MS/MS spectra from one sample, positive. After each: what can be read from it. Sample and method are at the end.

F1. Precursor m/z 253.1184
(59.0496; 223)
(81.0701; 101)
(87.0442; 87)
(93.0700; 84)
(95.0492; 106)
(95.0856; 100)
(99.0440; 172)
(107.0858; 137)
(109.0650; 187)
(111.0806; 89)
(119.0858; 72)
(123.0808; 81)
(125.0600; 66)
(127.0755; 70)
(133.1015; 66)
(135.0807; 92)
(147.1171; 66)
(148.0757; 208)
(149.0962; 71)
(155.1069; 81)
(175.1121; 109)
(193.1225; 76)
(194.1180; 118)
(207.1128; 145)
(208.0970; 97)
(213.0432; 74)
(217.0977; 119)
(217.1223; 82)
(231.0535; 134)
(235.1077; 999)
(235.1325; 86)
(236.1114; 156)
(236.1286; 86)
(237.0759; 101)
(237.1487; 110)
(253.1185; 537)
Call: Likely formula C12H16N2O4 ([M+H]+, ion C12H17N2O4+). Confidence 0.92. It comes off at 163 s.
Fragment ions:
- 59.0496 C3H7O+ (C9H10N2O3 lost)
- 81.0701 C6H9+ (C6H8N2O4 lost)
- 87.0442 C4H7O2+ (C8H10N2O2 lost)
- 93.0700 C7H9+ (C5H8N2O4 lost)
- 95.0492 C6H7O+ (C6H10N2O3 lost)
- 95.0856 C7H11+ (C5H6N2O4 lost)
- 99.0440 C5H7O2+ (C7H10N2O2 lost)
- 107.0858 C8H11+ (C4H6N2O4 lost)
- 109.0650 C7H9O+ (C5H8N2O3 lost)
- 111.0806 C7H11O+ (C5H6N2O3 lost)
- 119.0858 C9H11+ (C3H6N2O4 lost)
- 123.0808 C8H11O+ (C4H6N2O3 lost)
- 125.0600 C7H9O2+ (C5H8N2O2 lost)
- 127.0755 C7H11O2+ (C5H6N2O2 lost)
- 133.1015 C10H13+ (C2H4N2O4 lost)
- 135.0807 C9H11O+ (C3H6N2O3 lost)
- 147.1171 C11H15+ (CH2N2O4 lost)
- 148.0757 C9H10NO+ (C3H7NO3 lost)
- 149.0962 C10H13O+ (C2H4N2O3 lost)
- 155.1069 C9H15O2+ (C3H2N2O2 lost)
- 194.1180 C11H16NO2+ (CHNO2 lost)
- 207.1128 C11H15N2O2+ (CH2O2 lost)
- 208.0970 C11H14NO3+ (CH3NO lost)
- 217.0977 C12H13N2O2+ (2 H2O lost)
- 235.1077 C12H15N2O3+ (H2O lost)
- 253.1185 precursor
Chance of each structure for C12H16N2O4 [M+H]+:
- 3-ethyl-2,5-pyrazinedipropanoic acid, CCc1nc(CCC(=O)O)cnc1CCC(=O)O 29%
- Cc1nc(CCC(=O)O)c(C)nc1CCC(=O)O 4%
- not listed 67%

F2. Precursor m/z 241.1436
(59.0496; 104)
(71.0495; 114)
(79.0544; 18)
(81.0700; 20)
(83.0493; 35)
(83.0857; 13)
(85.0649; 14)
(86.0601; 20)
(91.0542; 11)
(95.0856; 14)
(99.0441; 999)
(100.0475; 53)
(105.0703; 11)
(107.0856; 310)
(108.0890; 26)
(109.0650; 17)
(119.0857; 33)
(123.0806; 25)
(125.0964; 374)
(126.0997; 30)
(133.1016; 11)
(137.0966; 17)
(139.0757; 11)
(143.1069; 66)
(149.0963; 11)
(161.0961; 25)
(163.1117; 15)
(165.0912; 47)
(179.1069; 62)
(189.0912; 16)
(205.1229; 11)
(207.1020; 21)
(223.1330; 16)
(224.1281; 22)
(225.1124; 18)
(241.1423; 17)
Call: Composition C13H21O4+; not identified further. Confidence 0.99. It comes off at 164 s.
Fragment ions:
- 59.0496 C3H7O+ (C10H14O3 lost)
- 71.0495 C4H7O+ (C9H14O3 lost)
- 99.0441 C5H7O2+ (C8H14O2 lost)
- 107.0856 C8H11+ (C5H10O4 lost)
- 125.0964 C8H13O+ (C5H8O3 lost)
- 143.1069 C8H15O2+ (C5H6O2 lost)
- 165.0912 C10H13O2+ (C3H8O2 lost)
- 179.1069 C11H15O2+ (C2H6O2 lost)
- 241.1423 precursor

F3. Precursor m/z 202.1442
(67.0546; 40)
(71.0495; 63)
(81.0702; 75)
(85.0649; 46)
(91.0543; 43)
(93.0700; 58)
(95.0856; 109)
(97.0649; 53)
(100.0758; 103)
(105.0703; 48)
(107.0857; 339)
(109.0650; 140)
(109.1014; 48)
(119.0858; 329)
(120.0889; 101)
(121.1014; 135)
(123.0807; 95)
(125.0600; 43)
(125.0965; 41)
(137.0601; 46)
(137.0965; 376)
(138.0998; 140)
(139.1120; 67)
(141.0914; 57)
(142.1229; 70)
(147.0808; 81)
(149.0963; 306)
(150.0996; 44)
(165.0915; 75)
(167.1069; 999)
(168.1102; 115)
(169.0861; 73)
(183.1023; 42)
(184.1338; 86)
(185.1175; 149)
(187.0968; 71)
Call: Likely formula C10H16O3 ([M+NH4]+, ion C10H20NO3+). Confidence 0.96. It comes off at 164 s.
Fragment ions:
- 71.0495 C4H7O+ (C6H13NO2 lost)
- 81.0702 C6H9+ (C4H11NO3 lost)
- 85.0649 C5H9O+ (C5H11NO2 lost)
- 91.0543 C7H7+ (C3H13NO3 lost)
- 93.0700 C7H9+ (C3H11NO3 lost)
- 95.0856 C7H11+ (C3H9NO3 lost)
- 97.0649 C6H9O+ (C4H11NO2 lost)
- 105.0703 C8H9+ (C2H11NO3 lost)
- 107.0857 C8H11+ (C2H9NO3 lost)
- 109.0650 C7H9O+ (C3H11NO2 lost)
- 109.1014 C8H13+ (C2H7NO3 lost)
- 119.0858 C9H11+ (CH9NO3 lost)
- 121.1014 C9H13+ (CH7NO3 lost)
- 123.0807 C8H11O+ (C2H9NO2 lost)
- 125.0600 C7H9O2+ (C3H11NO lost)
- 125.0965 C8H13O+ (C2H7NO2 lost)
- 137.0965 C9H13O+ (CH7NO2 lost)
- 139.1120 C9H15O+ (CH5NO2 lost)
- 141.0914 C8H13O2+ (C2H7NO lost)
- 149.0963 C10H13O+ (2 H2O + NH3 lost)
- 167.1069 C10H15O2+ (H2O + NH3 lost)
- 184.1338 C10H18NO2+ (H2O lost)
- 185.1175 C10H17O3+ (NH3 lost)

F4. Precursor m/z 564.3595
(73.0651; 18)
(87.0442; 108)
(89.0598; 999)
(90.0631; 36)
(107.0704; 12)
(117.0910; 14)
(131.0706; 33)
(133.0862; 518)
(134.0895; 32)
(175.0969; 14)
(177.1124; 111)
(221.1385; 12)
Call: [M+NH4]+ of dodecaethylene glycol (C24H50O13); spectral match. O(CCOCCOCCOCCOCCO)CCOCCOCCOCCOCCOCCOCCO. Compound class: Organic oxygen compounds > Organooxygen compounds. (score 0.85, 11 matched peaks). It comes off at 165 s.
Fragment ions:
- 73.0651 C4H9O+
- 87.0442 C4H7O2+
- 89.0598 C4H9O2+ from *CCOCCO
- 117.0910 C6H13O2+
- 131.0706 C6H11O3+
- 133.0862 C6H13O3+ from *CCOCCOCCO
- 175.0969 C8H15O4+
- 177.1124 C8H17O4+ from *CCOCCOCCOCCO
- 221.1385 C10H21O5+ from *CCOCCOCCOCCOCCO

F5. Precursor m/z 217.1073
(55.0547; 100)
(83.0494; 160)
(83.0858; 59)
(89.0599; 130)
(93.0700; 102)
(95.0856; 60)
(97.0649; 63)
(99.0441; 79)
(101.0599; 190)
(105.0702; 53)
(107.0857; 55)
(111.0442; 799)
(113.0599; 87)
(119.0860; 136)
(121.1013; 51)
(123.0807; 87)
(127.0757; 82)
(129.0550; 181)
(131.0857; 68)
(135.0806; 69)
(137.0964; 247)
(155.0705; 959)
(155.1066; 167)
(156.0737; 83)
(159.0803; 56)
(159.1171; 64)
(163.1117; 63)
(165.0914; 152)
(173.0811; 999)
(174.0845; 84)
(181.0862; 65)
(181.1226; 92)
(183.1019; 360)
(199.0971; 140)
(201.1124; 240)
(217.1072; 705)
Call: Best ion formula, uncertain: C10H17O5+. Confidence 0.89. It comes off at 165 s.
Fragment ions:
- 55.0547 C4H7+ (C6H10O5 lost)
- 83.0494 C5H7O+ (C5H10O4 lost)
- 83.0858 C6H11+ (C4H6O5 lost)
- 89.0599 C4H9O2+ (C6H8O3 lost)
- 93.0700 C7H9+ (C3H8O5 lost)
- 95.0856 C7H11+ (C3H6O5 lost)
- 97.0649 C6H9O+ (C4H8O4 lost)
- 99.0441 C5H7O2+ (C5H10O3 lost)
- 101.0599 C5H9O2+ (C5H8O3 lost)
- 105.0702 C8H9+ (C2H8O5 lost)
- 107.0857 C8H11+ (C2H6O5 lost)
- 111.0442 C6H7O2+ (C4H10O3 lost)
- 113.0599 C6H9O2+ (C4H8O3 lost)
- 119.0860 C9H11+ (CH6O5 lost)
- 121.1013 C9H13+ (CH4O5 lost)
- 123.0807 C8H11O+ (C2H6O4 lost)
- 127.0757 C7H11O2+ (C3H6O3 lost)
- 129.0550 C6H9O3+ (C4H8O2 lost)
- 135.0806 C9H11O+ (CH6O4 lost)
- 137.0964 C9H13O+ (CH4O4 lost)
- 155.0705 C8H11O3+ (C2H6O2 lost)
- 155.1066 C9H15O2+ (CH2O3 lost)
- 173.0811 C8H13O4+ (C2H4O lost)
- 181.0862 C10H13O3+ (2 H2O lost)
- 199.0971 C10H15O4+ (H2O lost)
- 217.1072 precursor

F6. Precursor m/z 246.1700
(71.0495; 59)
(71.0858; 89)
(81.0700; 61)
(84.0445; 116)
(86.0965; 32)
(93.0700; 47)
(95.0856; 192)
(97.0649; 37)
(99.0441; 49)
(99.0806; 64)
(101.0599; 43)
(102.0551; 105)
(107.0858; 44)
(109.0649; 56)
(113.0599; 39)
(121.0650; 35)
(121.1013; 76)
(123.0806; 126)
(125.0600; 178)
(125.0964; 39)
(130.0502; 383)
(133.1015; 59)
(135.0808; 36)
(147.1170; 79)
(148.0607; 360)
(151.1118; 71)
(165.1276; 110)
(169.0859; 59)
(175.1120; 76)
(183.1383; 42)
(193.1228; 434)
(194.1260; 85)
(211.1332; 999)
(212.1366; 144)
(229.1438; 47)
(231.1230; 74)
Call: Composition C12H24NO4+; not identified further. Confidence 1.00. It comes off at 166 s.
Fragment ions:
- 71.0495 C4H7O+ (C8H17NO3 lost)
- 71.0858 C5H11+ (C7H13NO4 lost)
- 81.0700 C6H9+ (C6H15NO4 lost)
- 93.0700 C7H9+ (C5H15NO4 lost)
- 95.0856 C7H11+ (C5H13NO4 lost)
- 99.0441 C5H7O2+ (C7H17NO2 lost)
- 99.0806 C6H11O+ (C6H13NO3 lost)
- 101.0599 C5H9O2+ (C7H15NO2 lost)
- 107.0858 C8H11+ (C4H13NO4 lost)
- 109.0649 C7H9O+ (C5H15NO3 lost)
- 121.1013 C9H13+ (C3H11NO4 lost)
- 123.0806 C8H11O+ (C4H13NO3 lost)
- 125.0600 C7H9O2+ (C5H15NO2 lost)
- 133.1015 C10H13+ (C2H11NO4 lost)
- 147.1170 C11H15+ (CH9NO4 lost)
- 151.1118 C10H15O+ (C2H9NO3 lost)
- 165.1276 C11H17O+ (CH7NO3 lost)
- 169.0859 C9H13O3+ (C3H11NO lost)
- 175.1120 C12H15O+ (H9NO3 lost)
- 183.1383 C11H19O2+ (CH5NO2 lost)
- 193.1228 C12H17O2+ (2 H2O + NH3 lost)
- 211.1332 C12H19O3+ (H2O + NH3 lost)
- 229.1438 C12H21O4+ (NH3 lost)

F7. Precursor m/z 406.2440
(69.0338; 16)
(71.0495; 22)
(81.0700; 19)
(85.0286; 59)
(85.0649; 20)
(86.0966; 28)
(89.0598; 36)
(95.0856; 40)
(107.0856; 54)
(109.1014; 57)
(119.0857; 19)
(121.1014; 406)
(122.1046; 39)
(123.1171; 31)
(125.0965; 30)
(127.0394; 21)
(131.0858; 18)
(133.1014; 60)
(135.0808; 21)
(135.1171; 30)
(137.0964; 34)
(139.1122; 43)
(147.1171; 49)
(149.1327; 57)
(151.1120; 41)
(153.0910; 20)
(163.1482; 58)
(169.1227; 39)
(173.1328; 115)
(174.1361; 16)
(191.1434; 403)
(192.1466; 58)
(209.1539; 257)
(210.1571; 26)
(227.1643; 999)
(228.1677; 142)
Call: Likely formula C19H32O8 ([M+NH4]+, ion C19H36NO8+). Confidence 0.98. It comes off at 166 s.
Fragment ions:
- 85.0286 C4H5O2+
- 95.0856 C7H11+
- 107.0856 C8H11+
- 109.1014 C8H13+
- 121.1014 C9H13+
- 133.1014 C10H13+
- 139.1122 C9H15O+
- 147.1171 C11H15+
- 149.1327 C11H17+
- 151.1120 C10H15O+
- 163.1482 C12H19+
- 173.1328 C13H17+
- 191.1434 C13H19O+
- 209.1539 C13H21O2+ (C6H15NO6 lost)
- 227.1643 C13H23O3+ (C6H13NO5 lost)

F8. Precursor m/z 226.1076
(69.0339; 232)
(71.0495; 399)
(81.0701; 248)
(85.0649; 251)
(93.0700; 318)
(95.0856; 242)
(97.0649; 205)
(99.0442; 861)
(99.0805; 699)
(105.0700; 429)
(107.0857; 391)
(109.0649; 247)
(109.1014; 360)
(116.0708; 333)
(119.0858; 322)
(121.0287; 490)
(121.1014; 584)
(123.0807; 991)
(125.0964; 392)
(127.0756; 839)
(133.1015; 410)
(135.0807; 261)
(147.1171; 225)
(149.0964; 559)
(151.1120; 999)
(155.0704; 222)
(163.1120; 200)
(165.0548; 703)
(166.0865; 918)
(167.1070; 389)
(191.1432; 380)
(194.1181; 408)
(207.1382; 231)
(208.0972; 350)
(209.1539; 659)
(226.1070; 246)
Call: Composition C11H16NO4+; not identified further. Confidence 0.99. It comes off at 167 s.
Fragment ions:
- 69.0339 C4H5O+ (C7H11NO3 lost)
- 71.0495 C4H7O+ (C7H9NO3 lost)
- 81.0701 C6H9+ (C5H7NO4 lost)
- 85.0649 C5H9O+ (C6H7NO3 lost)
- 93.0700 C7H9+ (C4H7NO4 lost)
- 95.0856 C7H11+ (C4H5NO4 lost)
- 97.0649 C6H9O+ (C5H7NO3 lost)
- 99.0442 C5H7O2+ (C6H9NO2 lost)
- 99.0805 C6H11O+ (C5H5NO3 lost)
- 105.0700 C8H9+ (C3H7NO4 lost)
- 107.0857 C8H11+ (C3H5NO4 lost)
- 109.0649 C7H9O+ (C4H7NO3 lost)
- 109.1014 C8H13+ (C3H3NO4 lost)
- 116.0708 C5H10NO2+ (C6H6O2 lost)
- 119.0858 C9H11+ (C2H5NO4 lost)
- 121.0287 C7H5O2+ (C4H11NO2 lost)
- 121.1014 C9H13+ (C2H3NO4 lost)
- 123.0807 C8H11O+ (C3H5NO3 lost)
- 125.0964 C8H13O+ (C3H3NO3 lost)
- 127.0756 C7H11O2+ (C4H5NO2 lost)
- 133.1015 C10H13+ (CH3NO4 lost)
- 135.0807 C9H11O+ (C2H5NO3 lost)
- 149.0964 C10H13O+ (CH3NO3 lost)
- 151.1120 C10H15O+ (CHNO3 lost)
- 155.0704 C8H11O3+ (C3H5NO lost)
- 165.0548 C9H9O3+ (C2H7NO lost)
- 166.0865 C9H12NO2+ (C2H4O2 lost)
- 167.1070 C10H15O2+ (CHNO2 lost)
- 208.0972 C11H14NO3+ (H2O lost)
- 226.1070 precursor

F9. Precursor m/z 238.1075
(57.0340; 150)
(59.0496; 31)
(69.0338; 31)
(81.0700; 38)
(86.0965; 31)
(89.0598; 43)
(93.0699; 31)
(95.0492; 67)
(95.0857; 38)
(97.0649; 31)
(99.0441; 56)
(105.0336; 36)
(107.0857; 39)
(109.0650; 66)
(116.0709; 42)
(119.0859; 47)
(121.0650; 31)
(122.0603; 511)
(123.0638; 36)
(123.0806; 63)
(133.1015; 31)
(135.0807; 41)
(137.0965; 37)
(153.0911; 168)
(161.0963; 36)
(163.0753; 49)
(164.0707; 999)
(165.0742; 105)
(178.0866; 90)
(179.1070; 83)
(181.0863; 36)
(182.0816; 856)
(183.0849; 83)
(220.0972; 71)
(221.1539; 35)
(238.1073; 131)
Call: Likely formula C12H15NO4 ([M+H]+, ion C12H16NO4+). Confidence 0.98. It comes off at 167 s.
Fragment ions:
- 57.0340 C3H5O+ (C9H11NO3 lost)
- 89.0598 C4H9O2+ (C8H7NO2 lost)
- 95.0492 C6H7O+ (C6H9NO3 lost)
- 99.0441 C5H7O2+ (C7H9NO2 lost)
- 109.0650 C7H9O+ (C5H7NO3 lost)
- 116.0709 C5H10NO2+ (C7H6O2 lost)
- 119.0859 C9H11+ (C3H5NO4 lost)
- 122.0603 C7H8NO+ (C5H8O3 lost)
- 123.0806 C8H11O+ (C4H5NO3 lost)
- 135.0807 C9H11O+ (C3H5NO3 lost)
- 153.0911 C9H13O2+ (C3H3NO2 lost)
- 163.0753 C10H11O2+ (C2H5NO2 lost)
- 164.0707 C9H10NO2+ (C3H6O2 lost)
- 178.0866 C10H12NO2+ (C2H4O2 lost)
- 179.1070 C11H15O2+ (CHNO2 lost)
- 182.0816 C9H12NO3+ (C3H4O lost)
- 220.0972 C12H14NO3+ (H2O lost)
- 238.1073 precursor
Chance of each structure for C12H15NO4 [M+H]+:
- CCC(=O)Nc1cc(CCC(=O)O)ccc1O (in silico) 12%
- not listed 88%

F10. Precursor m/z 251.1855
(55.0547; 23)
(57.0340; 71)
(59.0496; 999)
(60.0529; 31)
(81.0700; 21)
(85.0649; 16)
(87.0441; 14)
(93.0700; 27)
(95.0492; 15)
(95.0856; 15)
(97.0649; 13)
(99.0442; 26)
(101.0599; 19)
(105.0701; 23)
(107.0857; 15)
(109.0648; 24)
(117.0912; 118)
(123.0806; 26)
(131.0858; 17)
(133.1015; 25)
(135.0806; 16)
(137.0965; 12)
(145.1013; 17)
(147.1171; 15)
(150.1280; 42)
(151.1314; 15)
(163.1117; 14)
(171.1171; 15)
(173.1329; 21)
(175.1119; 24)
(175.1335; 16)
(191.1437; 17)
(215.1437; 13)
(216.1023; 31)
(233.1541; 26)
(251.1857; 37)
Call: Likely formula C12H26O5 ([M+H]+, ion C12H27O5+). Likely class: Organooxygen compounds. Confidence 0.97. It comes off at 168 s.
Fragment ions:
- 57.0340 C3H5O+ (C9H22O4 lost)
- 59.0496 C3H7O+ (C9H20O4 lost)
- 117.0912 C6H13O2+ (C6H14O3 lost)
- 251.1857 precursor
Chance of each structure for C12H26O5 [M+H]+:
- Tetrapropylene glycol, CC(O)COC(C)COC(C)COC(C)CO 48%
- CC(O)COCC(C)OC(C)COCC(C)O 5%
- 1-[2-[2-(2-hydroxypropoxy)propoxy]propoxy]propan-2-ol, CC(O)COCC(C)OCC(C)OCC(C)O 4%
- CC(O)COC(C)COCC(C)OCC(C)O 4%
- not listed 39%

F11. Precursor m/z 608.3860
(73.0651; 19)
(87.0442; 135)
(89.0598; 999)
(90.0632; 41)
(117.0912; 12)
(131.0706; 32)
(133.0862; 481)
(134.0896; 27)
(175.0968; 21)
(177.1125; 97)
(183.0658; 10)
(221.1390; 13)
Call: Tentative: HO-PEG13-OH (C26H54O14, [M+NH4]+), O(CCOCCOCCOCCO)CCOCCOCCOCCOCCOCCOCCOCCOCCO, or a close isomer. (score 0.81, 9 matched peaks). It comes off at 168 s.
Fragment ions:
- 73.0651 C4H9O+
- 87.0442 C4H7O2+
- 89.0598 C4H9O2+
- 117.0912 C6H13O2+
- 133.0862 C6H13O3+
- 177.1125 C8H17O4+
- 221.1390 C10H21O5+

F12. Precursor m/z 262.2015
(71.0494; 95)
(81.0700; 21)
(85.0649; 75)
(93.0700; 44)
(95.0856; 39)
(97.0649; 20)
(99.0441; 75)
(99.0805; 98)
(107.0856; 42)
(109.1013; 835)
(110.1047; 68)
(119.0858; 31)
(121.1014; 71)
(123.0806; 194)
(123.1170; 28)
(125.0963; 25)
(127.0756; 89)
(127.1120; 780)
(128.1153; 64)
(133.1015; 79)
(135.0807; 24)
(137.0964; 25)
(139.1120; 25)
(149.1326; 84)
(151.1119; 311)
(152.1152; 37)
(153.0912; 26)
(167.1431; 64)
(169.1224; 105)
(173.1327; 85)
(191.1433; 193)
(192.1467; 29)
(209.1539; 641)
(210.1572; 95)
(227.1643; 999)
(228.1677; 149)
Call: Likely formula C13H24O4 ([M+NH4]+, ion C13H28NO4+). Confidence 0.99. It comes off at 170 s.
Fragment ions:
- 71.0494 C4H7O+ (C9H21NO3 lost)
- 85.0649 C5H9O+ (C8H19NO3 lost)
- 93.0700 C7H9+ (C6H19NO4 lost)
- 99.0441 C5H7O2+ (C8H21NO2 lost)
- 99.0805 C6H11O+ (C7H17NO3 lost)
- 107.0856 C8H11+ (C5H17NO4 lost)
- 109.1013 C8H13+ (C5H15NO4 lost)
- 121.1014 C9H13+ (C4H15NO4 lost)
- 123.0806 C8H11O+ (C5H17NO3 lost)
- 127.0756 C7H11O2+ (C6H17NO2 lost)
- 127.1120 C8H15O+ (C5H13NO3 lost)
- 133.1015 C10H13+ (C3H15NO4 lost)
- 149.1326 C11H17+ (C2H11NO4 lost)
- 151.1119 C10H15O+ (C3H13NO3 lost)
- 167.1431 C11H19O+ (C2H9NO3 lost)
- 169.1224 C10H17O2+ (C3H11NO2 lost)
- 173.1327 C13H17+ (H11NO4 lost)
- 191.1433 C13H19O+ (H9NO3 lost)
- 209.1539 C13H21O2+ (2 H2O + NH3 lost)
- 227.1643 C13H23O3+ (H2O + NH3 lost)
Chance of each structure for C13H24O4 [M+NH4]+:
- CC(=O)CCC(O)C1(C)CCC(C(C)(C)O)O1 11%
- not listed 89%

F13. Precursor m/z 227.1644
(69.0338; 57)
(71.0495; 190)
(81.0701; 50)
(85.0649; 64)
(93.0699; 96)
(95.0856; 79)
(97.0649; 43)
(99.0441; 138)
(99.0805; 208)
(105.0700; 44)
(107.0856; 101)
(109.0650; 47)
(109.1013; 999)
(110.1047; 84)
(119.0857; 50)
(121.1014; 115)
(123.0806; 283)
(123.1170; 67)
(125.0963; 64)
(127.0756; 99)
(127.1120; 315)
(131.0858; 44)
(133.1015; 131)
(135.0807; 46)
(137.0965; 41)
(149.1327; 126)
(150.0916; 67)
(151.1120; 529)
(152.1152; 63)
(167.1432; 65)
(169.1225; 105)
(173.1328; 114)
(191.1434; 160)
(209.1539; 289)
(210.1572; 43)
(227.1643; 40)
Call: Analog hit: 7-methylidene-10-oxo-4-propan-2-ylundec-5-enoic acid | C=C(C=CC(CCC(=O)O)C(C)C)CCC(C)=O | [M+H]+ | delta -26.0157 | -C2H2. So [M+H]+ of C13H22O3. The scaffold is a hypothesis. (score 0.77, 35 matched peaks) May be an in-source fragment of F12. It comes off at 170 s.
Fragment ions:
- 71.0495 C4H7O+ (C9H16O2 lost)
- 81.0701 C6H9+ (C7H14O3 lost)
- 85.0649 C5H9O+ (C8H14O2 lost)
- 93.0699 C7H9+ (C6H14O3 lost)
- 95.0856 C7H11+ (C6H12O3 lost)
- 97.0649 C6H9O+ (C7H14O2 lost)
- 99.0441 C5H7O2+ (C8H16O lost)
- 105.0700 C8H9+ (C5H14O3 lost)
- 107.0856 C8H11+ (C5H12O3 lost)
- 109.0650 C7H9O+ (C6H14O2 lost)
- 109.1013 C8H13+ (C5H10O3 lost)
- 119.0857 C9H11+ (C4H12O3 lost)
- 121.1014 C9H13+ (C4H10O3 lost)
- 123.0806 C8H11O+ (C5H12O2 lost)
- 123.1170 C9H15+ (C4H8O3 lost)
- 127.0756 C7H11O2+ (C6H12O lost)
- 127.1120 C8H15O+ (C5H8O2 lost)
- 131.0858 C10H11+ (C3H12O3 lost)
- 133.1015 C10H13+ (C3H10O3 lost)
- 137.0965 C9H13O+ (C4H10O2 lost)
- 149.1327 C11H17+ (C2H6O3 lost)
- 151.1120 C10H15O+ (C3H8O2 lost)
- 167.1432 C11H19O+ (C2H4O2 lost)
- 169.1225 C10H17O2+ (C3H6O lost)
- 173.1328 C13H17+ (3 H2O lost)
- 191.1434 C13H19O+ (2 H2O lost)
- 209.1539 C13H21O2+ (H2O lost)
- 227.1643 precursor

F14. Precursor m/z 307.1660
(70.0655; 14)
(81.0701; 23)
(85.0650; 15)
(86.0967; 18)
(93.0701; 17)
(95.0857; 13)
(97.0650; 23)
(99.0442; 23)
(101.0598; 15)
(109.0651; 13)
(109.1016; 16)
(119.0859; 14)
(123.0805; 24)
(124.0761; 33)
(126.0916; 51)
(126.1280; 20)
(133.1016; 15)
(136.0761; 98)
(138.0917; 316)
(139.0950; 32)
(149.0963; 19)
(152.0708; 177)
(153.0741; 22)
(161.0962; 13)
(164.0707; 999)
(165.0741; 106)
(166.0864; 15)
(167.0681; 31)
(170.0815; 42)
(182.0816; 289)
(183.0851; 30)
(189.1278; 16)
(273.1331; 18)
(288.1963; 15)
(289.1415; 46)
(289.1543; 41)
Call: Composition C16H23N2O4+; not identified further. Confidence 0.99. It comes off at 171 s.
Fragment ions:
- 126.0916 C7H12NO+ (C9H11NO3 lost)
- 136.0761 C8H10NO+ (C8H13NO3 lost)
- 138.0917 C8H12NO+ (C8H11NO3 lost)
- 152.0708 C8H10NO2+ (C8H13NO2 lost)
- 164.0707 C9H10NO2+ (C7H13NO2 lost)
- 170.0815 C8H12NO3+ (C8H11NO lost)
- 182.0816 C9H12NO3+ (C7H11NO lost)
- 289.1543 C16H21N2O3+ (H2O lost)

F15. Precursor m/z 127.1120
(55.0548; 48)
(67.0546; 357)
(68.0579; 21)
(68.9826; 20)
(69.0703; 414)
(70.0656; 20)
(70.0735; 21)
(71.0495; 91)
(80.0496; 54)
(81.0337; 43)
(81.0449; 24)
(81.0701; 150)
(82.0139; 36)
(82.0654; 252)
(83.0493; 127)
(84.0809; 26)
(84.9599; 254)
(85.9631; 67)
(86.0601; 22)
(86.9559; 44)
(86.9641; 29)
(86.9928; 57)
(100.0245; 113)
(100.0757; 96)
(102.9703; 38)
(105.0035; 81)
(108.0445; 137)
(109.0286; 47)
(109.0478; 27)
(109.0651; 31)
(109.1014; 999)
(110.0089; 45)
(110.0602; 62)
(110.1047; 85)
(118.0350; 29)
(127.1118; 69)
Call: Composition C8H15O+; not identified further. Confidence 1.00. It comes off at 171 s.
Fragment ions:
- 55.0548 C4H7+ (C4H8O lost)
- 67.0546 C5H7+ (C3H8O lost)
- 69.0703 C5H9+ (C3H6O lost)
- 71.0495 C4H7O+ (C4H8 lost)
- 81.0701 C6H9+ (C2H6O lost)
- 83.0493 C5H7O+ (C3H8 lost)
- 109.1014 C8H13+ (H2O lost)
- 127.1118 precursor
Chance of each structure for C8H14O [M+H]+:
- sulcatone, CC(=O)CCC=C(C)C 17%
- 5-Octen-2-one, CCC=CCCC(C)=O 5%
- 5-Methyl-5-hepten-2-one, CC=C(C)CCC(C)=O 5%
- not listed 73%

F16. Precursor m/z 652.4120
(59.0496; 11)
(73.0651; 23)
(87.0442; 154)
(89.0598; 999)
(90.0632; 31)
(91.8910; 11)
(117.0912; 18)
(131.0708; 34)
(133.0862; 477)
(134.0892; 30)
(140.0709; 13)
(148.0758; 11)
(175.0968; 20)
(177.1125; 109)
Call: [M+NH4]+ of C28H58O15. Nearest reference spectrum HO-PEG14-OH, OCCOCCOCCOCCOCCOCCOCCOCCOCCOCCOCCOCCOCCOCCO; the fit is partial, so an isomer is as likely. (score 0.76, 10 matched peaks). It comes off at 172 s.
Fragment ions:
- 73.0651 C4H9O+
- 87.0442 C4H7O2+
- 89.0598 C4H9O2+
- 117.0912 C6H13O2+
- 131.0708 C6H11O3+
- 133.0862 C6H13O3+
- 175.0968 C8H15O4+
- 177.1125 C8H17O4+

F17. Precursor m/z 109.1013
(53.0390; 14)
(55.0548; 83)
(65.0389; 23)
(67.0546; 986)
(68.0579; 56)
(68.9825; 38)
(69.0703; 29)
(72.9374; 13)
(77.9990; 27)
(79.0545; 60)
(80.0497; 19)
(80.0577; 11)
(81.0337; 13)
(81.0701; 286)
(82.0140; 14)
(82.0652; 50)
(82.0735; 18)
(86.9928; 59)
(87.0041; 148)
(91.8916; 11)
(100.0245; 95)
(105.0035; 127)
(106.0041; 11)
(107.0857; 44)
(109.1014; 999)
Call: Composition C8H13+; not identified further. Confidence 1.00. It comes off at 173 s.
Fragment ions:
- 55.0548 C4H7+ (C4H6 lost)
- 67.0546 C5H7+ (C3H6 lost)
- 79.0545 C6H7+ (C2H6 lost)
- 81.0701 C6H9+ (C2H4 lost)
- 109.1014 precursor

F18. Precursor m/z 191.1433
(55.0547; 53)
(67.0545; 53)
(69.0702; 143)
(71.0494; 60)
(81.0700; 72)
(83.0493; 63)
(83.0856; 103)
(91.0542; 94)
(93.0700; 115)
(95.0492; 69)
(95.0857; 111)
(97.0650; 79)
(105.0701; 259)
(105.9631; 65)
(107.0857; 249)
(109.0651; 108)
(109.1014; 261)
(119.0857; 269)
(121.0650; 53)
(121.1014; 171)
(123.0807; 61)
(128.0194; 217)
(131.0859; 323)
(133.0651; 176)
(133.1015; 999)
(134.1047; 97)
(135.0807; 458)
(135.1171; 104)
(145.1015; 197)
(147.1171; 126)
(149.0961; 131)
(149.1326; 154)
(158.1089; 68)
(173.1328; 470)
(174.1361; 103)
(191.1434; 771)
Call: Composition C13H19O+; not identified further. Confidence 1.00. Co-elutes with F12, which gives this ion as a fragment: possibly formed in the source. It comes off at 173 s.
Fragment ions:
- 55.0547 C4H7+ (C9H12O lost)
- 67.0545 C5H7+ (C8H12O lost)
- 69.0702 C5H9+ (C8H10O lost)
- 71.0494 C4H7O+ (C9H12 lost)
- 81.0700 C6H9+ (C7H10O lost)
- 83.0493 C5H7O+ (C8H12 lost)
- 83.0856 C6H11+ (C7H8O lost)
- 91.0542 C7H7+ (C6H12O lost)
- 93.0700 C7H9+ (C6H10O lost)
- 95.0492 C6H7O+ (C7H12 lost)
- 95.0857 C7H11+ (C6H8O lost)
- 97.0650 C6H9O+ (C7H10 lost)
- 105.0701 C8H9+ (C5H10O lost)
- 107.0857 C8H11+ (C5H8O lost)
- 109.0651 C7H9O+ (C6H10 lost)
- 109.1014 C8H13+ (C5H6O lost)
- 119.0857 C9H11+ (C4H8O lost)
- 121.0650 C8H9O+ (C5H10 lost)
- 121.1014 C9H13+ (C4H6O lost)
- 123.0807 C8H11O+ (C5H8 lost)
- 131.0859 C10H11+ (C3H8O lost)
- 133.0651 C9H9O+ (C4H10 lost)
- 133.1015 C10H13+ (C3H6O lost)
- 135.0807 C9H11O+ (C4H8 lost)
- 135.1171 C10H15+ (C3H4O lost)
- 145.1015 C11H13+ (C2H6O lost)
- 147.1171 C11H15+ (C2H4O lost)
- 149.0961 C10H13O+ (C3H6 lost)
- 149.1326 C11H17+ (C2H2O lost)
- 173.1328 C13H17+ (H2O lost)
- 191.1434 precursor

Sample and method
Organism: Homo sapiens
MS platform: Q Exactive
Study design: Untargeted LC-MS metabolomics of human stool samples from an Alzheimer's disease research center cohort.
Material: stool
Study: U19 Stanford ADRC Samples
MassIVE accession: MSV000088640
